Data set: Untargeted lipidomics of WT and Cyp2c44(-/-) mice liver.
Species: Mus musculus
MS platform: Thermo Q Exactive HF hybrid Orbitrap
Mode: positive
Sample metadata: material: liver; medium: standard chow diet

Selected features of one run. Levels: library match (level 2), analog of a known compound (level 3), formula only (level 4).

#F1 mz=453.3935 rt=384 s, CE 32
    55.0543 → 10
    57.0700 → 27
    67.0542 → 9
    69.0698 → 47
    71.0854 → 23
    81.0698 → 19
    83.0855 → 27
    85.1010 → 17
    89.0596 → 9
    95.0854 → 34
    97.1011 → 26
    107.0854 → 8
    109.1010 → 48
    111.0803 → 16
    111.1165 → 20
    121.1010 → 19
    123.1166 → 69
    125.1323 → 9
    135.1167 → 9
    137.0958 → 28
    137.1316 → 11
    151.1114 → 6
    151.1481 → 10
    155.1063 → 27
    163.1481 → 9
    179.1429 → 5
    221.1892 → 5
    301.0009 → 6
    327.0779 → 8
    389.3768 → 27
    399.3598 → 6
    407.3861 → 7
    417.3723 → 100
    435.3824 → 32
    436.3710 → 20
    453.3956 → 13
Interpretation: Composition C28H53O4+; not identified further.
Peak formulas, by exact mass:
  55.0543: C4H7+
  57.0700: C4H9+
  67.0542: C5H7+
  69.0698: C5H9+
  71.0854: C5H11+
  81.0698: C6H9+
  83.0855: C6H11+
  85.1010: C6H13+
  95.0854: C7H11+
  97.1011: C7H13+
  107.0854: C8H11+
  109.1010: C8H13+
  111.0803: C7H11O+
  111.1165: C8H15+
  125.1323: C9H17+
  135.1167: C10H15+
  137.0958: C9H13O+
  137.1316: C10H17+
  151.1114: C10H15O+
  151.1481: C11H19+
  155.1063: C9H15O2+
  163.1481: C12H19+
  179.1429: C12H19O+
  221.1892: C15H25O+
  389.3768: C27H49O+ loss of CH2O2 + H2O
  399.3598: C28H47O+ loss of 3 H2O
  407.3861: C27H51O2+ loss of CH2O2
  417.3723: C28H49O2+ loss of 2 H2O
  435.3824: C28H51O3+ loss of H2O
  453.3956: C28H53O4+ (precursor)

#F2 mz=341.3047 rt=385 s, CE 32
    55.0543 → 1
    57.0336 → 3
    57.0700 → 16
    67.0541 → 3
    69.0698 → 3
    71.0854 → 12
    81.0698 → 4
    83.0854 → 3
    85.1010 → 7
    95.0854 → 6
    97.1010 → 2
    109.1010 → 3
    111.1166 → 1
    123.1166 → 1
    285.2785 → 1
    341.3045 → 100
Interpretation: Composition C21H41O3+; not identified further. Class: Glycerolipids. Possibly formed in the source.
Peak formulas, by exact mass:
  55.0543: C4H7+
  57.0336: C3H5O+
  57.0700: C4H9+
  67.0541: C5H7+
  69.0698: C5H9+
  71.0854: C5H11+
  81.0698: C6H9+
  83.0854: C6H11+
  85.1010: C6H13+
  95.0854: C7H11+
  97.1010: C7H13+
  109.1010: C8H13+
  111.1166: C8H15+
  285.2785: C18H37O2+ loss of C3H4O
  341.3045: C21H41O3+ (precursor)

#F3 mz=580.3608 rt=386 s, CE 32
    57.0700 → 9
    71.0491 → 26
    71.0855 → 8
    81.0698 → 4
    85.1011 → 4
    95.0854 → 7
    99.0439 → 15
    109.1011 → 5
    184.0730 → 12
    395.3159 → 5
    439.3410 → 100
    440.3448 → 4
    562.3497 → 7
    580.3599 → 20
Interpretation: Composition C28H55NO9P+; not identified further. Class: Glycerophospholipids.
Peak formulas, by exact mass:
  57.0700: C4H9+
  71.0491: C4H7O+
  71.0855: C5H11+
  81.0698: C6H9+
  85.1011: C6H13+
  95.0854: C7H11+
  99.0439: C5H7O2+
  109.1011: C8H13+
  184.0730: C5H15NO4P+
  395.3159: C24H43O4+
  439.3410: C26H47O5+
  562.3497: C28H53NO8P+ loss of H2O
  580.3599: C28H55NO9P+ (precursor)

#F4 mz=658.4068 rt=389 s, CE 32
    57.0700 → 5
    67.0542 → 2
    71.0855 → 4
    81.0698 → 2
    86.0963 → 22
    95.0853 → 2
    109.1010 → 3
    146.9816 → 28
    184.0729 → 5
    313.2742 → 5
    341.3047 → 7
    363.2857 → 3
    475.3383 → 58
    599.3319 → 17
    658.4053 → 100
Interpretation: Composition C32H62NNaO9P+; not identified further. This ion alone may not settle the call.
Peak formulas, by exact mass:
  57.0700: C4H9+
  67.0542: C5H7+
  71.0855: C5H11+
  81.0698: C6H9+
  86.0963: C5H12N+
  95.0853: C7H11+
  109.1010: C8H13+
  146.9816: C2H5NaO4P+
  313.2742: C19H37O3+
  341.3047: C21H41O3+
  363.2857: C21H40NaO3+
  599.3319: C29H53NaO9P+ loss of C3H9N
  658.4053: C32H62NNaO9P+ (precursor)

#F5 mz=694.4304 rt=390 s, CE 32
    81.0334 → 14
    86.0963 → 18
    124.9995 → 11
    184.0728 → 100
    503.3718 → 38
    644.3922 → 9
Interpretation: Ion C34H65NO11P+; neutral C34H64NO11P, RDBE 4; structure open.
Peak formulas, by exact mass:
  81.0334: C5H5O+
  86.0963: C5H12N+
  124.9995: C2H6O4P+
  184.0728: C5H15NO4P+
  503.3718: C31H51O5+
  644.3922: C33H59NO9P+ loss of CH6O2

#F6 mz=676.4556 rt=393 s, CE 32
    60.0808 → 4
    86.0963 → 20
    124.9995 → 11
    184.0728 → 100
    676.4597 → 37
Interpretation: Ion formula probably C35H67NO9P+.
Peak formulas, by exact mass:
  60.0808: C3H10N+
  86.0963: C5H12N+
  124.9995: C2H6O4P+
  184.0728: C5H15NO4P+
  676.4597: C35H67NO9P+ (precursor)

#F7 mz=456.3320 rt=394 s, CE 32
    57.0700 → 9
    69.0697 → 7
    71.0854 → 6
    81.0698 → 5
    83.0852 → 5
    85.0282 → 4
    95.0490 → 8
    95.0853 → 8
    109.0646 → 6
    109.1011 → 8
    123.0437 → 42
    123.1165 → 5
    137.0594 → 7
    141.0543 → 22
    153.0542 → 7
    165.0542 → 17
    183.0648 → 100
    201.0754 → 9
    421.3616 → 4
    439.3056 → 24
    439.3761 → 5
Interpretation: Ion C25H46NO6+, likely [M+NH4]+ of C25H42O6; structure open.
Peak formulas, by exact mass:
  57.0700: C4H9+
  69.0697: C5H9+
  71.0854: C5H11+
  81.0698: C6H9+
  83.0852: C6H11+
  85.0282: C4H5O2+
  95.0490: C6H7O+
  95.0853: C7H11+
  109.0646: C7H9O+
  109.1011: C8H13+
  123.0437: C7H7O2+
  137.0594: C8H9O2+
  141.0543: C7H9O3+
  153.0542: C8H9O3+
  165.0542: C9H9O3+
  183.0648: C9H11O4+
  201.0754: C9H13O5+
  439.3056: C25H43O6+ loss of NH3

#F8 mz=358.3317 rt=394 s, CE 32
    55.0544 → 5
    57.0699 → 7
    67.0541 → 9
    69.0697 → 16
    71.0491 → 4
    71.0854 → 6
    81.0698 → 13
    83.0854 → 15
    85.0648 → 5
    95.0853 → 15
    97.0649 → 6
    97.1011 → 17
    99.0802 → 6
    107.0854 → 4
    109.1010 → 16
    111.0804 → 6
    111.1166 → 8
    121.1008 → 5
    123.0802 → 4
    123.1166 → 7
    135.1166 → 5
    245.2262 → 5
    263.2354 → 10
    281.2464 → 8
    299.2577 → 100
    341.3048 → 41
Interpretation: Composition C21H44NO3+; not identified further.
Peak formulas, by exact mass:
  55.0544: C4H7+
  57.0699: C4H9+
  67.0541: C5H7+
  69.0697: C5H9+
  71.0491: C4H7O+
  71.0854: C5H11+
  81.0698: C6H9+
  83.0854: C6H11+
  85.0648: C5H9O+
  95.0853: C7H11+
  97.0649: C6H9O+
  97.1011: C7H13+
  99.0802: C6H11O+
  107.0854: C8H11+
  109.1010: C8H13+
  111.0804: C7H11O+
  111.1166: C8H15+
  135.1166: C10H15+
  245.2262: C18H29+
  263.2354: C18H31O+ loss of C3H13NO2
  281.2464: C18H33O2+ loss of C3H11NO
  299.2577: C18H35O3+ loss of C3H9N
  341.3048: C21H41O3+ loss of NH3

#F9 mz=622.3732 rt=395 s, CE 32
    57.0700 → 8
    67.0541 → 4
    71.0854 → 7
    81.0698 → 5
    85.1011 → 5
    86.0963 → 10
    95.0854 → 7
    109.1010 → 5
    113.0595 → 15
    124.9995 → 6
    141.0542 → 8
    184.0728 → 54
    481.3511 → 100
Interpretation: Composition C30H57NO10P+; not identified further. Class: Glycerophospholipids.
Peak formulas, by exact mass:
  57.0700: C4H9+
  67.0541: C5H7+
  71.0854: C5H11+
  81.0698: C6H9+
  85.1011: C6H13+
  86.0963: C5H12N+
  95.0854: C7H11+
  109.1010: C8H13+
  113.0595: C6H9O2+
  124.9995: C2H6O4P+
  141.0542: C7H9O3+
  184.0728: C5H15NO4P+
  481.3511: C28H49O6+

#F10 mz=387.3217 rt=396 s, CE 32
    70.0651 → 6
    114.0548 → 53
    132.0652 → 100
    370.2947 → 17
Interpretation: Ion C21H43N2O4+, likely [M+NH4]+ of C21H39NO4; structure open.
Peak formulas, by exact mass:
  70.0651: C4H8N+
  114.0548: C5H8NO2+
  132.0652: C5H10NO3+
  370.2947: C21H40NO4+ loss of NH3

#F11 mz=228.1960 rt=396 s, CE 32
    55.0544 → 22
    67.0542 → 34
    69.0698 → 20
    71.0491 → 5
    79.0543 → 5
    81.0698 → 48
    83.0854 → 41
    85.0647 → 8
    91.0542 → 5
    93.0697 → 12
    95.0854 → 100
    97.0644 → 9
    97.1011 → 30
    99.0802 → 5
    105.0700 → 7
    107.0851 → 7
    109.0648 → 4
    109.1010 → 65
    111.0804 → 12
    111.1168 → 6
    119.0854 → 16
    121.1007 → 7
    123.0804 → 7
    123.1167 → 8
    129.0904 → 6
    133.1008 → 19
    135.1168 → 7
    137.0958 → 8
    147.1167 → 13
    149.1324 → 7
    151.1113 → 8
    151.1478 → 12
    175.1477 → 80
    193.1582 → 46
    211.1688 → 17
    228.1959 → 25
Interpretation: Composition C13H26NO2+; not identified further.
Peak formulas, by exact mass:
  55.0544: C4H7+
  67.0542: C5H7+
  69.0698: C5H9+
  71.0491: C4H7O+
  79.0543: C6H7+
  81.0698: C6H9+
  83.0854: C6H11+
  85.0647: C5H9O+
  91.0542: C7H7+
  93.0697: C7H9+
  95.0854: C7H11+
  97.0644: C6H9O+
  97.1011: C7H13+
  99.0802: C6H11O+
  105.0700: C8H9+
  107.0851: C8H11+
  109.0648: C7H9O+
  109.1010: C8H13+
  111.0804: C7H11O+
  111.1168: C8H15+
  119.0854: C9H11+
  129.0904: C7H13O2+ loss of C6H13N
  133.1008: C10H13+ loss of C3H13NO2
  135.1168: C10H15+ loss of C3H11NO2
  147.1167: C11H15+ loss of C2H11NO2
  149.1324: C11H17+ loss of C2H9NO2
  151.1113: C10H15O+ loss of C3H11NO
  151.1478: C11H19+ loss of C2H7NO2
  175.1477: C13H19+ loss of 2 H2O + NH3
  193.1582: C13H21O+ loss of H2O + NH3
  211.1688: C13H23O2+ loss of NH3
  228.1959: C13H26NO2+ (precursor)

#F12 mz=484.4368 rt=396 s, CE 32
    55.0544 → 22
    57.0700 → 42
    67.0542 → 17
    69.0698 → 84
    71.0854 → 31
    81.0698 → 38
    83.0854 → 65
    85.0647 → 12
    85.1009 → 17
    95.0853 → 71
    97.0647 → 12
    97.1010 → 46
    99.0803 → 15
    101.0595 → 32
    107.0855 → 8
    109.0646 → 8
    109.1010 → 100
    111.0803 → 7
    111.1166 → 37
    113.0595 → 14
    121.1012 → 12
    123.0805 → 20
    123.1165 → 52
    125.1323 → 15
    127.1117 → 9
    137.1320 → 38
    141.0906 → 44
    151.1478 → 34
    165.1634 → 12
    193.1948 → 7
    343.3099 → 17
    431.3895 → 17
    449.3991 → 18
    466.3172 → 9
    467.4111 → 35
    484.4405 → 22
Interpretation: The ion is best explained as C29H58NO4+.
Peak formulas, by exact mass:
  55.0544: C4H7+
  57.0700: C4H9+
  67.0542: C5H7+
  69.0698: C5H9+
  71.0854: C5H11+
  81.0698: C6H9+
  83.0854: C6H11+
  85.0647: C5H9O+
  85.1009: C6H13+
  95.0853: C7H11+
  97.0647: C6H9O+
  97.1010: C7H13+
  99.0803: C6H11O+
  101.0595: C5H9O2+
  107.0855: C8H11+
  109.0646: C7H9O+
  109.1010: C8H13+
  111.0803: C7H11O+
  111.1166: C8H15+
  113.0595: C6H9O2+
  125.1323: C9H17+
  127.1117: C8H15O+
  137.1320: C10H17+
  141.0906: C8H13O2+
  151.1478: C11H19+
  165.1634: C12H21+
  193.1948: C14H25+
  431.3895: C29H51O2+ loss of 2 H2O + NH3
  449.3991: C29H53O3+ loss of H2O + NH3
  467.4111: C29H55O4+ loss of NH3
  484.4405: C29H58NO4+ (precursor)

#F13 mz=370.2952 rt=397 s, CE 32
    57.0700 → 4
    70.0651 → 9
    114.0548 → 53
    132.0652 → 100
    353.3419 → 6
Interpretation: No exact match. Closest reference: Thr-C16:0, CCCCCCCCCCCCCCCC(=O)NC(C(=O)O)C(C)O ([M+H]+ 358.2952), shifted by +12.0000 (+C). 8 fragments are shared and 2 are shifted. Formula C21H39NO4, [M+H]+. The formula is firmer than the structure. Co-elutes with F10, which gives this ion as a fragment: possibly formed in the source.
Peak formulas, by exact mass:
  57.0700: C4H9+
  114.0548: C5H8NO2+
  132.0652: C5H10NO3+

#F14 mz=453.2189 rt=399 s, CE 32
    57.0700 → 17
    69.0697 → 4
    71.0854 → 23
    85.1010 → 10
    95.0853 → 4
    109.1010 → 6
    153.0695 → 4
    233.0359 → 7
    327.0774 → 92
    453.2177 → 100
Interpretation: Composition C27H34O4P+; not identified further.
Peak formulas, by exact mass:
  57.0700: C4H9+
  69.0697: C5H9+
  71.0854: C5H11+
  85.1010: C6H13+
  95.0853: C7H11+
  109.1010: C8H13+
  153.0695: C12H9+
  233.0359: C12H10O3P+
  327.0774: C18H16O4P+
  453.2177: C27H34O4P+ (precursor)

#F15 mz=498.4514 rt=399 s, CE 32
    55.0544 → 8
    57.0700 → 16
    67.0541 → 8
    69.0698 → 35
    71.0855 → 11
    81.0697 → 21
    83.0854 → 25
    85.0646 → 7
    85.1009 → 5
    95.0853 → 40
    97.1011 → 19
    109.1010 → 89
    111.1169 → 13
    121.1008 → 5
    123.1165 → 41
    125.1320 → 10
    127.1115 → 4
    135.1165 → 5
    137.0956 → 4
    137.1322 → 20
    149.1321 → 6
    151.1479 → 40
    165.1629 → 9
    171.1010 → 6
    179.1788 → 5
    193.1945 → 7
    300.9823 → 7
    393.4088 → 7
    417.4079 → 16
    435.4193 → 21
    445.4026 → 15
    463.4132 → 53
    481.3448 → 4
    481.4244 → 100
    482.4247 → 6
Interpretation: Composition C30H60NO4+; not identified further.
Peak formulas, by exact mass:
  55.0544: C4H7+
  57.0700: C4H9+
  67.0541: C5H7+
  69.0698: C5H9+
  71.0855: C5H11+
  81.0697: C6H9+
  83.0854: C6H11+
  85.0646: C5H9O+
  85.1009: C6H13+
  95.0853: C7H11+
  97.1011: C7H13+
  109.1010: C8H13+
  111.1169: C8H15+
  125.1320: C9H17+
  127.1115: C8H15O+
  135.1165: C10H15+
  137.0956: C9H13O+
  137.1322: C10H17+
  149.1321: C11H17+
  151.1479: C11H19+
  165.1629: C12H21+
  171.1010: C9H15O3+
  179.1788: C13H23+
  193.1945: C14H25+
  393.4088: C27H53O+
  417.4079: C29H53O+ loss of CH7NO3
  435.4193: C29H55O2+ loss of CH5NO2
  445.4026: C30H53O2+ loss of 2 H2O + NH3
  463.4132: C30H55O3+ loss of H2O + NH3
  481.4244: C30H57O4+ loss of NH3

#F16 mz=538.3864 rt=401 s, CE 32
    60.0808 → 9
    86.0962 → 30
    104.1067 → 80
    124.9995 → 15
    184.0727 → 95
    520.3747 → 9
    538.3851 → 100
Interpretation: LPC 19:0, C27H56NO7P, [M+H]+; lysophosphatidylcholine by its class-specific fragments. Branching and the place of the chain on the backbone are not determined.
Peak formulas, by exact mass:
  60.0808: C3H10N+
  86.0962: C5H12N+
  104.1067: C5H14NO+
  124.9995: C2H6O4P+
  184.0727: C5H15NO4P+
  520.3747: C27H55NO6P+ loss of H2O
  538.3851: C27H57NO7P+ (precursor)

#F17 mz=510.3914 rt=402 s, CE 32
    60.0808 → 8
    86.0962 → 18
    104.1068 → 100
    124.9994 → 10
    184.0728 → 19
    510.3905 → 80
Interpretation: Lipid LPC O-18:0 (C26H56NO6P, [M+H]+), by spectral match.
Peak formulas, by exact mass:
  60.0808: C3H10N+
  86.0962: C5H12N+
  104.1068: C5H14NO+
  124.9994: C2H6O4P+
  184.0728: C5H15NO4P+
  510.3905: C26H57NO6P+ (precursor)

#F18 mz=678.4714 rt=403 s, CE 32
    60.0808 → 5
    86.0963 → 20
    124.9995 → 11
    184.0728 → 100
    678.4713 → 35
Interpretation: Composition C35H69NO9P+; not identified further. Class: Glycerophospholipids.
Peak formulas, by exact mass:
  60.0808: C3H10N+
  86.0963: C5H12N+
  124.9995: C2H6O4P+
  184.0728: C5H15NO4P+
  678.4713: C35H69NO9P+ (precursor)
